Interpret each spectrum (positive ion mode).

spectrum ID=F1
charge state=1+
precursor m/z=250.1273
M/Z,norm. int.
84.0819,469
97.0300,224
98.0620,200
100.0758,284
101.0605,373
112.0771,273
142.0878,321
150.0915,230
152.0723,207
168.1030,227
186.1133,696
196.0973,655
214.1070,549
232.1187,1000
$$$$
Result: Ion C10H20NO6+, likely [M+H]+ of C10H19NO6; structure open. Observed at 0.3 min.
Candidates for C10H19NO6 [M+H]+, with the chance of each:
O=C(O)CCCCNCC(=O)C(O)C(O)CO (in silico), p=0.06
O=C(O)CCCCNCC1(O)OCC(O)C1O, p=0.05
not listed, p=0.89
Peak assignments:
84.0819 C5H10N+
97.0300 C5H5O2+
98.0620 C5H8NO+
100.0758 C5H10NO+
101.0605 C5H9O2+
112.0771 C6H10NO+
142.0878 C7H12NO2+
150.0915 C9H12NO+
152.0723 C8H10NO2+ (loss of C2H10O4)
168.1030 C9H14NO2+ (loss of CH6O4)
186.1133 C9H16NO3+ (loss of CH2O2 + H2O)
196.0973 C10H14NO3+ (loss of 3 H2O)
214.1070 C10H16NO4+ (loss of 2 H2O)
232.1187 C10H18NO5+ (loss of H2O)

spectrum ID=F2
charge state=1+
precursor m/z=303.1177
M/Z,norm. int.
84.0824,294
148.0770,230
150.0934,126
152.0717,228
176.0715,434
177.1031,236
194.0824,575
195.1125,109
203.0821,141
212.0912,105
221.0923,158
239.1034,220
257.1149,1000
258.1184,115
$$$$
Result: Composition C12H19N2O7+; not identified further. Likely class: Carboxylic acids and derivatives. Observed at 0.3 min.
Candidates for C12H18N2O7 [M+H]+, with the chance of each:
NC(CCCCN1C(=O)CC(O)(CC(=O)O)C1=O)C(=O)O, p=0.05
6-amino-4-(2-amino-2-carboxyethyl)-5-oxonon-3-enedioic acid, NC(CC(=CCC(=O)O)C(=O)C(N)CCC(=O)O)C(=O)O, p=0.04
NC(CCCCNC(=O)CC(=CC(=O)O)C(=O)O)C(=O)O (in silico), p=0.04
NC(CCCCNC(=O)C(=CC(=O)O)CC(=O)O)C(=O)O (in silico), p=0.03
not listed, p=0.84
Peak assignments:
84.0824 C5H10N+
148.0770 C9H10NO+
150.0934 C9H12NO+
152.0717 C8H10NO2+
176.0715 C10H10NO2+
177.1031 C10H13N2O+
194.0824 C10H12NO3+
203.0821 C11H11N2O2+
221.0923 C11H13N2O3+ (loss of CH6O4)
239.1034 C11H15N2O4+ (loss of CH2O2 + H2O)
257.1149 C11H17N2O5+ (loss of CH2O2)

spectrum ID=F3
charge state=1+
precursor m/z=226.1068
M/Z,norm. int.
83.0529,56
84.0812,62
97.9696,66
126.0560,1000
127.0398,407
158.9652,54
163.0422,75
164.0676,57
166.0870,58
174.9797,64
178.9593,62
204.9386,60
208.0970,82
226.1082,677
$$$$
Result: Ion C11H16NO4+, likely [M+H]+ of C11H15NO4; structure open. Observed at 0.8 min.
Candidates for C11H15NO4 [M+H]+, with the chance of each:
5-(3-hydroxy-2-methyl-4-oxo-1-pyridinyl)pentanoic acid, Cc1c(O)c(=O)ccn1CCCCC(=O)O, p=0.22
not listed, p=0.78
Peak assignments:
84.0812 C5H10N+
126.0560 C6H8NO2+
127.0398 C6H7O3+ (loss of C5H9NO)
166.0870 C9H12NO2+ (loss of C2H4O2)
208.0970 C11H14NO3+ (loss of H2O)
226.1082 C11H16NO4+ (precursor)

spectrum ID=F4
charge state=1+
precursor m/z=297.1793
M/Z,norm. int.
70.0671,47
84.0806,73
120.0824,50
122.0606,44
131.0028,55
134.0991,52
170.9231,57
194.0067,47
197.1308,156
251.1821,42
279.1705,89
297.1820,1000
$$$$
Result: Ion C15H25N2O4+, likely [M+H]+ of C15H24N2O4; structure open. Observed at 2.8 min.
Candidates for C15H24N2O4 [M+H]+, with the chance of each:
CC(C)(C)OC(=O)N1CCCC1C(=O)N1CCCC1C=O, p=0.42
CCC(C)C(NC(=O)C1CC(=O)N(CC2CC2)C1)C(=O)O, p=0.04
not listed, p=0.54
Peak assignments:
70.0671 C4H8N+
84.0806 C5H10N+
120.0824 C8H10N+
122.0606 C7H8NO+
134.0991 C9H12N+
197.1308 C10H17N2O2+
279.1705 C15H23N2O3+ (loss of H2O)
297.1820 C15H25N2O4+ (precursor)

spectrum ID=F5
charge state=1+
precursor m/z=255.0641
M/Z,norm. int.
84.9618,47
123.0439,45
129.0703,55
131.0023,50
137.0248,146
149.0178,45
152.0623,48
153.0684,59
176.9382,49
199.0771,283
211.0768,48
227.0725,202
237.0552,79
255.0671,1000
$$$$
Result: Ion C15H11O4+, likely [M+H]+ of C15H10O4; structure open. Observed at 3.9 min.
Peak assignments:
123.0439 C7H7O2+
137.0248 C7H5O3+
199.0771 C13H11O2+ (loss of C2O2)
211.0768 C14H11O2+ (loss of CO2)
227.0725 C14H11O3+ (loss of CO)
237.0552 C15H9O3+ (loss of H2O)
255.0671 C15H11O4+ (precursor)

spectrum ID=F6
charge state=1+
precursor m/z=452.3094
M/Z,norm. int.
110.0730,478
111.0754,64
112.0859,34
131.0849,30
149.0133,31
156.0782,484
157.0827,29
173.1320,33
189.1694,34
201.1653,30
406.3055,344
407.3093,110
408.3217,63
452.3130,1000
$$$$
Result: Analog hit: *NC(Cc1ncc[nH]1)C(=O)O with * = one 18:2 acyl chain | [M+H]+ | delta +34.0055 | +H2O2. Formula C24H41N3O5, [M+H]+. Likely change: two hydroxyls across a double bond. Treat the relationship as a lead only. Observed at 4.3 min.
Peak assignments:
110.0730 C5H8N3+
156.0782 C6H10N3O2+
406.3055 C23H40N3O3+ (loss of CH2O2)
452.3130 C24H42N3O5+ (precursor)

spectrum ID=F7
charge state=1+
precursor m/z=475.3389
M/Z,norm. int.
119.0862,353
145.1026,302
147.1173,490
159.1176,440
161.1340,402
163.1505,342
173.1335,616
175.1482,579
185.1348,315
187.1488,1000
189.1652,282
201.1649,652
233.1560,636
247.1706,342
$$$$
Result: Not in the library, but it fragments like ilexgeninA (CC1CCC2(C(=O)O)CCC3(C)C(=CCC4C5(C)CCC(O)C(C)(C(=O)O)C5CCC43C)C2C1(C)O) offset by -27.9949 = -CO. Formula C29H46O5, [M+H]+. The scaffold is a hypothesis. Observed at 5.2 min.
Peak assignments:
119.0862 C9H11+
145.1026 C11H13+
147.1173 C11H15+
159.1176 C12H15+
161.1340 C12H17+
163.1505 C12H19+
173.1335 C13H17+
175.1482 C13H19+
185.1348 C14H17+
187.1488 C14H19+
189.1652 C14H21+
201.1649 C15H21+
247.1706 C16H23O2+

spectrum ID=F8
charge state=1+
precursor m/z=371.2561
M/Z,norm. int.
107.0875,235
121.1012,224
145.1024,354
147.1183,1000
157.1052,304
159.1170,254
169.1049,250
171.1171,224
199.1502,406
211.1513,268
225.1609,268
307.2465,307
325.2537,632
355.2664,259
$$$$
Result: Composition C24H35O3+; not identified further. Observed at 5.7 min.
Peak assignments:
107.0875 C8H11+
121.1012 C9H13+
145.1024 C11H13+
147.1183 C11H15+
159.1170 C12H15+
171.1171 C13H15+
199.1502 C15H19+
211.1513 C16H19+
307.2465 C23H31+ (loss of CH2O2 + H2O)
325.2537 C23H33O+ (loss of CH2O2)

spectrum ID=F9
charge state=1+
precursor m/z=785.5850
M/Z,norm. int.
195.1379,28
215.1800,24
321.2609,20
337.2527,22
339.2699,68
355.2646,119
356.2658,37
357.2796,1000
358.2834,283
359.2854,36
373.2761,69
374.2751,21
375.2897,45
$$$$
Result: Composition C48H81O8+; not identified further. Likely class: Steroids and steroid derivatives. Observed at 6.0 min.
Candidates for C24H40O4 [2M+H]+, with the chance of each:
Deoxycholic acid, CC(CCC(=O)O)C1CCC2C3CCC4CC(O)CCC4(C)C3CC(O)C12C, p=0.30
ChenoDeoxyCholic acid, CC(CCC(=O)O)C1CCC2C3C(O)CC4CC(O)CCC4(C)C3CCC12C, p=0.13
Hyodeoxycholic acid, CC(CCC(=O)O)C1CCC2C3CC(O)C4CC(O)CCC4(C)C3CCC12C, p=0.05
CC(CCC(=O)O)C1CCC2C3CCC4CC(O)CCC4(C)C3C(O)CC12C, p=0.04
1beta,3alpha-Dihydroxy-5beta-cholan-24-oic Acid, CC(CCC(=O)O)C1CCC2C3CCC4CC(O)CC(O)C4(C)C3CCC12C, p=0.03
not listed, p=0.45
Peak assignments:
339.2699 C24H35O+
355.2646 C24H35O2+
357.2796 C24H37O2+
373.2761 C24H37O3+
375.2897 C24H39O3+

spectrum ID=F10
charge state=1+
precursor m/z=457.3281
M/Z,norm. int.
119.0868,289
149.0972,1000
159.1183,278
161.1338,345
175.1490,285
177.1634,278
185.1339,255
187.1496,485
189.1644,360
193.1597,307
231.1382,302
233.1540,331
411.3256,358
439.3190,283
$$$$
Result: Level 3: related to the [M+H]+ ion of Betulonic acid, C=C(C)C1CCC2(C(=O)O)CCC3(C)C(CCC4C5(C)CCC(=O)C(C)(C)C5CCC43C)C12, with +O -CH2 (+1.9793 Da). Likely C29H44O4, observed as [M+H]+. The formula is firmer than the structure. Observed at 6.3 min.
Peak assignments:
119.0868 C9H11+
149.0972 C10H13O+
159.1183 C12H15+
161.1338 C12H17+
175.1490 C13H19+
177.1634 C13H21+
185.1339 C14H17+
187.1496 C14H19+
189.1644 C14H21+
193.1597 C13H21O+
233.1540 C15H21O2+
411.3256 C28H43O2+ (loss of CH2O2)

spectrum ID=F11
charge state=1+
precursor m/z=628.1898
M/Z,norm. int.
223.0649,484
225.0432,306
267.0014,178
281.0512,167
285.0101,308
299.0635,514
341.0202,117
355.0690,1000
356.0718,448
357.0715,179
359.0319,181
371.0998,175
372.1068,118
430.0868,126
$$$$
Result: Formula only (level 4): ion C27H34NO16+; adduct uncertain. Observed at 9.0 min.
Peak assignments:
267.0014 C7H7O11+
281.0512 C9H13O10+
285.0101 C7H9O12+
299.0635 C9H15O11+
355.0690 C15H15O10+
371.0998 C16H19O10+
430.0868 C13H20NO15+

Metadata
Source: Mus musculus
Instrument: maXis
Preparation in this study: Samples extracted in 1:1 methanol/water with sulfamethazine, homogenized, dried and resuspended with sulfadimethoxine; C18 reversed-phase UHPLC-MS/MS on a Q-Exactive.
Sample: material: feces; time: day 5 of C21; genotype: TH-Cre; treatment: control virus (no DREADD) with C21
Tags: mouse, enteric nervous system
Accession: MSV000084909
